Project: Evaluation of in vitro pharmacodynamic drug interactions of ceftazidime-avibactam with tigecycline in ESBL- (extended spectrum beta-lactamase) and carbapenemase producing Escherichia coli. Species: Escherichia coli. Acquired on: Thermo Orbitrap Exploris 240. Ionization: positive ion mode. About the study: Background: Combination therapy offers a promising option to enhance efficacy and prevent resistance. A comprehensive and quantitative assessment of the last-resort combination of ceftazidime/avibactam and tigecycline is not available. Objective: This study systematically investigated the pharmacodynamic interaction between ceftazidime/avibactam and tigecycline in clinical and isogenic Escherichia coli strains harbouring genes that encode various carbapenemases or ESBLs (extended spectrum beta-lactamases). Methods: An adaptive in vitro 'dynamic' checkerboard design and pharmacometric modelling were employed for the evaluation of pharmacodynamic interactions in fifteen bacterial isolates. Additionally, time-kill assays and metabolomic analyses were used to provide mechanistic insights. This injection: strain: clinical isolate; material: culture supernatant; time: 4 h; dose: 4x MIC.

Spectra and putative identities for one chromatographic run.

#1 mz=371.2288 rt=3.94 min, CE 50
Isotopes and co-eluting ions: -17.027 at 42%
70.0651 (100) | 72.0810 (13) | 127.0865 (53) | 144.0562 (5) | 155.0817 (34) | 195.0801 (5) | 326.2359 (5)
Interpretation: Ion C17H31N4O5+, likely [M+H]+ of C17H30N4O5; structure open. Likely class: Polypeptides.
Annotated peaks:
  195.0801: C14H11O+ (loss of C3H20N4O4)
  155.0817: C7H11N2O2+
  144.0562: C8H6N3+
  127.0865: C6H11N2O+
  72.0810: C4H10N+
  70.0651: C4H8N+
Structure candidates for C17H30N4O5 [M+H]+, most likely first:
  CC(C)C(NC(=O)C(NC(=O)C1CCCN1C(=O)CN)C(C)C)C(=O)O (in silico) 0.22
  none of these 0.78

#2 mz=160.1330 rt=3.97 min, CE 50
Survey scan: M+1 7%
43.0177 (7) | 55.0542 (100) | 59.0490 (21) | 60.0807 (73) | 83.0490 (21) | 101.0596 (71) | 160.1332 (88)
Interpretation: Ion formula C8H18NO2+; adduct and structure open.
Annotated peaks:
  160.1332: C8H18NO2+ (precursor)
  101.0596: C5H9O2+ (loss of C3H9N)
  83.0490: C5H7O+ (loss of C3H11NO)
  60.0807: C3H10N+ (loss of C5H8O2)
  59.0490: C3H7O+ (loss of C5H11NO)
  55.0542: C4H7+ (loss of C4H11NO2)
  43.0177: C2H3O+ (loss of C6H15NO)

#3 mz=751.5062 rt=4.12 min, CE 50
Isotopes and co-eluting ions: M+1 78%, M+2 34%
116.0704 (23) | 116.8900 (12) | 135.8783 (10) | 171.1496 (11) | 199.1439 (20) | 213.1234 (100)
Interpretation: Not annotated.

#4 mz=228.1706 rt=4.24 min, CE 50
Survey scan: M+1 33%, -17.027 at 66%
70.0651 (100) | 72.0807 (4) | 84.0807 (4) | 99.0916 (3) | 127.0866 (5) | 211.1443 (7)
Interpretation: Unknown.

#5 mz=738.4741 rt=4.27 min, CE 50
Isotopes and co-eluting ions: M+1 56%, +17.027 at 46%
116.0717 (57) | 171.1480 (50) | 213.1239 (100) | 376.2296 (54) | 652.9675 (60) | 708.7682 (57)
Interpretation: No annotation.

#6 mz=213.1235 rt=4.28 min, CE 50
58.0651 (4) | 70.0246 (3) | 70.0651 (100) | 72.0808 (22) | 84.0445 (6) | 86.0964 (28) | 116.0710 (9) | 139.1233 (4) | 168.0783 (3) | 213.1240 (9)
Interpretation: Ion formula C10H17N2O3+; adduct and structure open. Likely class: Carboxylic acids and derivatives. Possibly formed in the source.
Annotated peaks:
  213.1240: C10H17N2O3+ (precursor)
  139.1233: C8H15N2+ (loss of C2H2O3)
  116.0710: C5H10NO2+ (loss of C5H7NO)
  86.0964: C5H12N+ (loss of C5H5NO3)
  84.0445: C4H6NO+ (loss of C6H11NO2)
  72.0808: C4H10N+ (loss of C6H7NO3)
  70.0651: C4H8N+ (loss of C6H9NO3)
  58.0651: C3H8N+ (loss of C7H9NO3)

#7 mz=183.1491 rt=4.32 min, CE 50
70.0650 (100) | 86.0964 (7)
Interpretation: Ion formula C10H19N2O+; adduct and structure open. Likely class: Carboxylic acids and derivatives.
Annotated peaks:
  86.0964: C5H12N+ (loss of C5H7NO)
  70.0650: C4H8N+ (loss of C6H11NO)

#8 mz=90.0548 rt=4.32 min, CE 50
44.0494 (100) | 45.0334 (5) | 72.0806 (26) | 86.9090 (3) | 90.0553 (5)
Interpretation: Ion formula C3H8NO2+; adduct and structure open. Likely class: Carboxylic acids and derivatives. Possibly formed in the source.
Annotated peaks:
  90.0553: C3H8NO2+ (precursor)
  45.0334: C2H5O+ (loss of CH3NO)
  44.0494: C2H6N+ (loss of CH2O2)

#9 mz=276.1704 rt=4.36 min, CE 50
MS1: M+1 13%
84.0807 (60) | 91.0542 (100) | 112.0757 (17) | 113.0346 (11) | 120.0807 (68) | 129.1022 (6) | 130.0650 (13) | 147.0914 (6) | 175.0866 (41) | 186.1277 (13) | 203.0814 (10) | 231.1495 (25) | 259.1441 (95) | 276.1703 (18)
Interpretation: Ion formula C15H22N3O2+; adduct and structure open. Likely class: Carboxylic acids and derivatives.
Annotated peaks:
  276.1703: C15H22N3O2+ (precursor)
  259.1441: C15H19N2O2+ (loss of NH3)
  231.1495: C14H19N2O+ (loss of CH3NO)
  203.0814: C11H11N2O2+ (loss of C4H11N)
  186.1277: C13H16N+ (loss of C2H6N2O2)
  175.0866: C10H11N2O+ (loss of C5H11NO)
  147.0914: C9H11N2+ (loss of C6H11NO2)
  130.0650: C9H8N+ (loss of C6H14N2O2)
  129.1022: C6H13N2O+ (loss of C9H9NO)
  120.0807: C8H10N+ (loss of C7H12N2O2)
  113.0346: C4H5N2O2+ (loss of C11H17N)
  112.0757: C6H10NO+ (loss of C9H12N2O)
  91.0542: C7H7+ (loss of C8H15N3O2)
  84.0807: C5H10N+ (loss of C10H12N2O2)

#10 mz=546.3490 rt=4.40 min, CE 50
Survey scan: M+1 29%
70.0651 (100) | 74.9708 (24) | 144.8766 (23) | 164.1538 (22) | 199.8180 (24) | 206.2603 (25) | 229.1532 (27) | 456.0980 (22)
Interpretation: Unassigned.

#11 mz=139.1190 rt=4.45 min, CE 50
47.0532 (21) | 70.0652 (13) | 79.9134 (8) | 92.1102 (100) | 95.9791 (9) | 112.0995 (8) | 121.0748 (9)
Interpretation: Unknown.

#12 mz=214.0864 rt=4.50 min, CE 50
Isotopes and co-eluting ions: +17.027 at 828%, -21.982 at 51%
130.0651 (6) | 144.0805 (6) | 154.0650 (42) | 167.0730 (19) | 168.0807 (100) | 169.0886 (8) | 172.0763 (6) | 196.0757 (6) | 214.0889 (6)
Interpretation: Ion C13H12NO2+, likely [M+H]+ of C13H11NO2; structure open.
Annotated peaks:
  196.0757: C13H10NO+ (loss of H2O)
  172.0763: C11H10NO+ (loss of C2H2O)
  168.0807: C12H10N+ (loss of CH2O2)
  167.0730: C12H9N+•
  154.0650: C11H8N+ (loss of C2H4O2)
  144.0805: C10H10N+ (loss of C3H2O2)
  130.0651: C9H8N+ (loss of C4H4O2)
Structure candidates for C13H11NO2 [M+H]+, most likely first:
  5-(1H-indol-3-yl)penta-2,4-dienoic acid, O=C(O)C=CC=Cc1c[nH]c2ccccc12 0.07
  2-(3H-pyrrolo[1,2-a]indol-3-yl)acetic acid, O=C(O)CC1C=Cn2c1cc1ccccc12 0.05
  none of these 0.88

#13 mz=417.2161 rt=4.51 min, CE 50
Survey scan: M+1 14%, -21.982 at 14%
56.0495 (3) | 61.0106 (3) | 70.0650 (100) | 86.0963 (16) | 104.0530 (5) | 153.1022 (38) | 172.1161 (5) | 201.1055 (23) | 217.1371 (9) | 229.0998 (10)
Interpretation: Ion C18H33N4O5S+, likely [M+H]+ of C18H32N4O5S; structure open. Likely class: Polypeptides.
Annotated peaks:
  229.0998: C10H17N2O2S+ (loss of C8H16N2O3)
  217.1371: C10H21N2OS+
  201.1055: C9H17N2OS+
  172.1161: C9H18NS+
  153.1022: C8H13N2O+
  104.0530: C4H10NS+
  86.0963: C5H12N+
  70.0650: C4H8N+

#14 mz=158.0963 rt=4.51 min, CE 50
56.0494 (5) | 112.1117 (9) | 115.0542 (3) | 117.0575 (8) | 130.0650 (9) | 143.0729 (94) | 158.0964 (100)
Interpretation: Ion formula C11H12N+; adduct and structure open. Possibly formed in the source.
Annotated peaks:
  158.0964: C11H12N+ (precursor)
  143.0729: C10H9N+•
  130.0650: C9H8N+ (loss of C2H4)
  56.0494: C3H6N+ (loss of C8H6)

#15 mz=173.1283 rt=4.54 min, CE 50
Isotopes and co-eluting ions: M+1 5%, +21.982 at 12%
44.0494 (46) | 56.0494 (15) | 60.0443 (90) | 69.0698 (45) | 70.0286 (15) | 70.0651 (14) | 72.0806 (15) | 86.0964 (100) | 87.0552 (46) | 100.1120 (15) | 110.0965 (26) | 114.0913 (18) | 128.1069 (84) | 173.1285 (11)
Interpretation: Ion formula C8H17N2O2+; adduct and structure open.
Annotated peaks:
  173.1285: C8H17N2O2+ (precursor)
  128.1069: C7H14NO+ (loss of CH3NO)
  114.0913: C6H12NO+ (loss of C2H5NO)
  110.0965: C7H12N+ (loss of CH5NO2)
  100.1120: C6H14N+ (loss of C2H3NO2)
  87.0552: C3H7N2O+ (loss of C5H10O)
  86.0964: C5H12N+ (loss of C3H5NO2)
  72.0806: C4H10N+ (loss of C4H7NO2)
  70.0651: C4H8N+ (loss of C4H9NO2)
  70.0286: C3H4NO+ (loss of C5H13NO)
  69.0698: C5H9+ (loss of C3H8N2O2)
  60.0443: C2H6NO+ (loss of C6H11NO)
  56.0494: C3H6N+ (loss of C5H11NO2)
  44.0494: C2H6N+ (loss of C6H11NO2)

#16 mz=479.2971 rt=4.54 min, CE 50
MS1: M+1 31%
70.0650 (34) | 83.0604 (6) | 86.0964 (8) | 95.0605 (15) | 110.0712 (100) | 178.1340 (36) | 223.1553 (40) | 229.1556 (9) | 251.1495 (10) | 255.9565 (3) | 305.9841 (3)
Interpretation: Ion C23H39N6O5+, likely [M+H]+ of C23H38N6O5; structure open.
Annotated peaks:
  251.1495: C12H19N4O2+
  223.1553: C11H19N4O+
  178.1340: C10H16N3+
  110.0712: C5H8N3+
  95.0605: C5H7N2+
  86.0964: C5H12N+
  83.0604: C4H7N2+
  70.0650: C4H8N+
Structure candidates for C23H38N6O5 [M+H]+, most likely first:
  CC(C)CC(NC(=O)C1CCCN1C(=O)C(CC(C)C)NC(=O)C(N)Cc1cnc[nH]1)C(=O)O (in silico) 0.08
  CCC(C)C(NC(=O)C1CCCN1C(=O)C(NC(=O)C(N)Cc1cnc[nH]1)C(C)CC)C(=O)O (in silico) 0.03
  CCC(C)C(NC(=O)C1CCCN1C(=O)C(CC(C)C)NC(=O)C(N)Cc1cnc[nH]1)C(=O)O (in silico) 0.03
  CCC(C)C(NC(=O)C(N)Cc1cnc[nH]1)C(=O)N1CCCC1C(=O)NC(CC(C)C)C(=O)O (in silico) 0.03
  none of these 0.83

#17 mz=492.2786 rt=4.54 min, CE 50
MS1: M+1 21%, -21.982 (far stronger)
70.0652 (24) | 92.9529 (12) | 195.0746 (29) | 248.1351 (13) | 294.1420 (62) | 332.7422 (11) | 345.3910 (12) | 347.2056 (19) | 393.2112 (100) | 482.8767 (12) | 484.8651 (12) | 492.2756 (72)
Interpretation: No confident match or formula.

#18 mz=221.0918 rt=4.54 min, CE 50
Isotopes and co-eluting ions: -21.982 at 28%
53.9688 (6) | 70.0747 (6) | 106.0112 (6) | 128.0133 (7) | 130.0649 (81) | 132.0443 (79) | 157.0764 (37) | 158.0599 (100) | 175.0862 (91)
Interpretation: Ion C11H13N2O3+, likely [M+H]+ of C11H12N2O3; structure open.
Annotated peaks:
  175.0862: C10H11N2O+ (loss of CH2O2)
  158.0599: C10H8NO+ (loss of CH5NO2)
  157.0764: C10H9N2+ (loss of CH2O2 + H2O)
  132.0443: C8H6NO+ (loss of C3H7NO2)
  130.0649: C9H8N+ (loss of C2H5NO3)
Structure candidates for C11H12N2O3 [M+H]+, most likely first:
  Oxindolylalanine, NC(CC1C(=O)Nc2ccccc21)C(=O)O 0.49
  O=C(O)C1CC2c3ccccc3NOC2N1 0.04
  2-(3-amino-2-oxo-3,4-dihydro-1H-quinolin-4-yl)acetic acid, NC1C(=O)Nc2ccccc2C1CC(=O)O 0.04
  O=C(O)C1CC2(O)c3ccccc3NC2N1 0.03
  none of these 0.40

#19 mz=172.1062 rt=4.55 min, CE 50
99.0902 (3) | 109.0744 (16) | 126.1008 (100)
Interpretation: No confident match or formula.

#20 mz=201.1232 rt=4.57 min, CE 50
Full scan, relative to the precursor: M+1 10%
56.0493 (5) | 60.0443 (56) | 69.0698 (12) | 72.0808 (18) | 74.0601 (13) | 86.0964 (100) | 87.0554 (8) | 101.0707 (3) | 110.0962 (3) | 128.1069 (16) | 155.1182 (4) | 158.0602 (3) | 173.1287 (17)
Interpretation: Ion formula C9H17N2O3+; adduct and structure open.
Annotated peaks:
  173.1287: C8H17N2O2+ (loss of CO)
  128.1069: C7H14NO+ (loss of C2H3NO2)
  87.0554: C3H7N2O+ (loss of C6H10O2)
  86.0964: C5H12N+ (loss of C4H5NO3)
  74.0601: C3H8NO+ (loss of C6H9NO2)
  72.0808: C4H10N+ (loss of C5H7NO3)
  69.0698: C5H9+ (loss of C4H8N2O3)
  60.0443: C2H6NO+ (loss of C7H11NO2)
  56.0493: C3H6N+ (loss of C6H11NO3)

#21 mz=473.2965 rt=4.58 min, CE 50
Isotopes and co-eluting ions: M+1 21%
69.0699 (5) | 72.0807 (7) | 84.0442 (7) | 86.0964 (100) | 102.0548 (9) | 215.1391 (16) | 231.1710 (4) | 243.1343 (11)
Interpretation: Ion formula C22H41N4O7+; adduct and structure open.
Annotated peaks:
  243.1343: C11H19N2O4+
  231.1710: C11H23N2O3+
  215.1391: C10H19N2O3+
  102.0548: C4H8NO2+
  86.0964: C5H12N+
  84.0442: C4H6NO+
  72.0807: C4H10N+
  69.0699: C5H9+

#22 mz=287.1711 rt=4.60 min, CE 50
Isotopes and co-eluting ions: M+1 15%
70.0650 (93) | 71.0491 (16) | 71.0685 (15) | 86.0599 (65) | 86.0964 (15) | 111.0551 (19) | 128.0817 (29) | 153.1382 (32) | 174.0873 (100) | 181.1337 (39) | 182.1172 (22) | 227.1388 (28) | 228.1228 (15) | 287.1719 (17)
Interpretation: Ion C12H23N4O4+, likely [M+H]+ of C12H22N4O4; structure open. Likely class: Carboxylic acids and derivatives.
Annotated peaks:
  287.1719: C12H23N4O4+ (precursor)
  228.1228: C11H18NO4+ (loss of CH5N3)
  227.1388: C11H19N2O3+ (loss of CH4N2O)
  182.1172: C10H16NO2+ (loss of C2H7N3O2)
  181.1337: C10H17N2O+ (loss of C2H6N2O3)
  174.0873: C6H12N3O3+ (loss of C6H11NO)
  153.1382: C9H17N2+ (loss of C3H6N2O4)
  128.0817: C5H10N3O+ (loss of C7H13NO3)
  111.0551: C5H7N2O+ (loss of C7H16N2O3)
  86.0964: C5H12N+
  86.0599: C4H8NO+
  71.0491: C4H7O+
  70.0650: C4H8N+

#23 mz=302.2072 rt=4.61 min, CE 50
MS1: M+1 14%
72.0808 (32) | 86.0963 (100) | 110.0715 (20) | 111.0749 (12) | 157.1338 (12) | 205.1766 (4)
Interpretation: Ion C14H28N3O4+, likely [M+H]+ of C14H27N3O4; structure open.
Annotated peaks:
  157.1338: C8H17N2O+ (loss of C6H11NO3)
  110.0715: C5H8N3+ (loss of C9H20O4)
  86.0963: C5H12N+
  72.0808: C4H10N+

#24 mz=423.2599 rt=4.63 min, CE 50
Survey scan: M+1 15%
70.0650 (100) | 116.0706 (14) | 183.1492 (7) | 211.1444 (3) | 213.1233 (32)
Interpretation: Ion C21H35N4O5+, likely [M+H]+ of C21H34N4O5; structure open.
Annotated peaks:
  213.1233: C10H17N2O3+
  183.1492: C10H19N2O+
  116.0706: C5H10NO2+
  70.0650: C4H8N+
Structure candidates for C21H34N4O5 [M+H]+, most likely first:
  CC(C)CC(NC(=O)C1CCCN1)C(=O)N1CCCC1C(=O)N1CCCC1C(=O)O (in silico) 0.07
  CCC(C)C(NC(=O)C1CCCN1)C(=O)N1CCCC1C(=O)N1CCCC1C(=O)O (in silico) 0.06
  none of these 0.87

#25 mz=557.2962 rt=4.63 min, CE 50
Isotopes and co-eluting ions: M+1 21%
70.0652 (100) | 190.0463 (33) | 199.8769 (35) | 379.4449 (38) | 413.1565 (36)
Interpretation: Unknown.

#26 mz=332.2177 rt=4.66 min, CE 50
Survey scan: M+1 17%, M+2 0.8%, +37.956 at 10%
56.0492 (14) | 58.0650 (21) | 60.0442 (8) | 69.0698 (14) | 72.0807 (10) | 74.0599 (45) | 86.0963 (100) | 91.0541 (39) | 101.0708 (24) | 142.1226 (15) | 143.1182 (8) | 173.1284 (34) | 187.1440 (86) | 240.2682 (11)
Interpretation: Ion C15H30N3O5+, likely [M+H]+ of C15H29N3O5; structure open. Likely class: Carboxylic acids and derivatives.
Annotated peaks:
  187.1440: C9H19N2O2+ (loss of C6H11NO3)
  173.1284: C8H17N2O2+ (loss of C7H13NO3)
  143.1182: C7H15N2O+ (loss of C8H15NO4)
  142.1226: C8H16NO+ (loss of C7H14N2O4)
  101.0708: C4H9N2O+
  91.0541: C7H7+
  86.0963: C5H12N+
  74.0599: C3H8NO+
  72.0807: C4H10N+
  69.0698: C5H9+
  60.0442: C2H6NO+
  58.0650: C3H8N+
  56.0492: C3H6N+

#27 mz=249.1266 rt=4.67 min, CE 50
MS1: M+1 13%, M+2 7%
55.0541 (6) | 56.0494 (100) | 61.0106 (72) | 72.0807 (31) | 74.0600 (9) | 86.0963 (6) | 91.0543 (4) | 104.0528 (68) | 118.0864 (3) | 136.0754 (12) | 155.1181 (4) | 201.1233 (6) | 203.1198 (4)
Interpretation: [M+H]+ of C10H20N2O3S. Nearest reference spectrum met-val, CSCCC(N)C(=O)NC(C(=O)O)C(C)C; the fit is partial, so an isomer is as likely. Compound class: Organic acids and derivatives > Carboxylic acids and derivatives.
Annotated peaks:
  201.1233: C9H17N2O3+ (loss of CH4S)
  155.1181: C8H15N2O+ (loss of C2H6O2S)
  136.0754: C8H10NO+ (loss of C2H11NO2S)
  118.0864: C5H12NO2+ (loss of C5H9NOS)
  104.0528: C4H10NS+ (loss of C6H11NO3)
  86.0963: C5H12N+ (loss of C5H9NO3S)
  74.0600: C3H8NO+ (loss of C7H13NO2S)
  72.0807: C4H10N+ (loss of C6H11NO3S)
  61.0106: C2H5S+ (loss of C8H16N2O3)
  56.0494: C3H6N+ (loss of C7H15NO3S)
  55.0541: C4H7+ (loss of C6H14N2O3S)

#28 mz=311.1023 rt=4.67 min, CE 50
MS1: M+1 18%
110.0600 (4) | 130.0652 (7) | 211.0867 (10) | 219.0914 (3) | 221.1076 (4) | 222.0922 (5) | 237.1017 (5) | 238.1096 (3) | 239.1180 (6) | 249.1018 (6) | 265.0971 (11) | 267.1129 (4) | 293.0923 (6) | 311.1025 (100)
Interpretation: Ion formula C17H15N2O4+; adduct and structure open.
Annotated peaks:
  311.1025: C17H15N2O4+ (precursor)
  293.0923: C17H13N2O3+ (loss of H2O)
  267.1129: C16H15N2O2+ (loss of CO2)
  265.0971: C16H13N2O2+ (loss of CH2O2)
  249.1018: C16H13N2O+ (loss of CH2O3)
  239.1180: C15H15N2O+ (loss of C2O3)
  238.1096: C15H14N2O+•
  237.1017: C15H13N2O+ (loss of C2H2O3)
  222.0922: C15H12NO+ (loss of C2H3NO3)
  221.1076: C15H13N2+ (loss of C2H2O4)
  219.0914: C15H11N2+ (loss of C2H4O4)
  211.0867: C13H11N2O+ (loss of C4H4O3)
  130.0652: C9H8N+ (loss of C8H7NO4)
  110.0600: C6H8NO+

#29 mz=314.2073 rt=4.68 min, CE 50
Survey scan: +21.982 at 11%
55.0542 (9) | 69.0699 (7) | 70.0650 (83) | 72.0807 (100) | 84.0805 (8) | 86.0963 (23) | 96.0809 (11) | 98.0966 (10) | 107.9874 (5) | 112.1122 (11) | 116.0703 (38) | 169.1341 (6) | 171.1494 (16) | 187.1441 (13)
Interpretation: Ion C15H28N3O4+, likely [M+H]+ of C15H27N3O4; structure open.
Annotated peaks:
  187.1441: C9H19N2O2+ (loss of C6H9NO2)
  171.1494: C9H19N2O+ (loss of C6H9NO3)
  169.1341: C9H17N2O+ (loss of C6H11NO3)
  116.0703: C5H10NO2+ (loss of C10H18N2O2)
  112.1122: C7H14N+
  98.0966: C6H12N+
  96.0809: C6H10N+
  86.0963: C5H12N+
  84.0805: C5H10N+
  72.0807: C4H10N+
  70.0650: C4H8N+
  69.0699: C5H9+
  55.0542: C4H7+
Structure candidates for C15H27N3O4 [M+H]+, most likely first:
  Val-Val-Pro, CC(C)C(N)C(=O)NC(C(=O)N1CCCC1C(=O)O)C(C)C 0.45
  none of these 0.55

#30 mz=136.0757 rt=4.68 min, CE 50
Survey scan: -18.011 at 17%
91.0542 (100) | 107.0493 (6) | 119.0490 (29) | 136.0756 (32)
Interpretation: Ion formula C8H10NO+; adduct and structure open. Possibly formed in the source.
Annotated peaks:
  136.0756: C8H10NO+ (precursor)
  119.0490: C8H7O+ (loss of NH3)
  107.0493: C7H7O+ (loss of CH3N)
  91.0542: C7H7+ (loss of CH3NO)

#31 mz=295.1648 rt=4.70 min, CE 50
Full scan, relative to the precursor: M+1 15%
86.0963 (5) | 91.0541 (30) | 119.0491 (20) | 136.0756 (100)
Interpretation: Ion formula C15H23N2O4+; adduct and structure open. Likely class: Carboxylic acids and derivatives.
Annotated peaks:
  136.0756: C8H10NO+ (loss of C7H13NO3)
  119.0491: C8H7O+ (loss of C7H16N2O3)
  91.0541: C7H7+
  86.0963: C5H12N+

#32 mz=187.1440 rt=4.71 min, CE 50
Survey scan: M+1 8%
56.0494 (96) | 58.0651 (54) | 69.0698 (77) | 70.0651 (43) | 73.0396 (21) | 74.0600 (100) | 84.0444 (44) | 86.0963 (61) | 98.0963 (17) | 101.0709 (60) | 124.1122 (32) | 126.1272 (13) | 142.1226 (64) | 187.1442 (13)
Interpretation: Ion formula C9H19N2O2+; adduct and structure open.
Annotated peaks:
  187.1442: C9H19N2O2+ (precursor)
  142.1226: C8H16NO+ (loss of CH3NO)
  126.1272: C8H16N+ (loss of CH3NO2)
  124.1122: C8H14N+ (loss of CH5NO2)
  101.0709: C4H9N2O+ (loss of C5H10O)
  98.0963: C6H12N+ (loss of C3H7NO2)
  86.0963: C5H12N+ (loss of C4H7NO2)
  84.0444: C4H6NO+ (loss of C5H13NO)
  74.0600: C3H8NO+ (loss of C6H11NO)
  73.0396: C2H5N2O+ (loss of C7H14O)
  70.0651: C4H8N+ (loss of C5H11NO2)
  69.0698: C5H9+ (loss of C4H10N2O2)
  58.0651: C3H8N+ (loss of C6H11NO2)
  56.0494: C3H6N+ (loss of C6H13NO2)

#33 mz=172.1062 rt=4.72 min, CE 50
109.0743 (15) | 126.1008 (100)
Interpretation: No annotation.
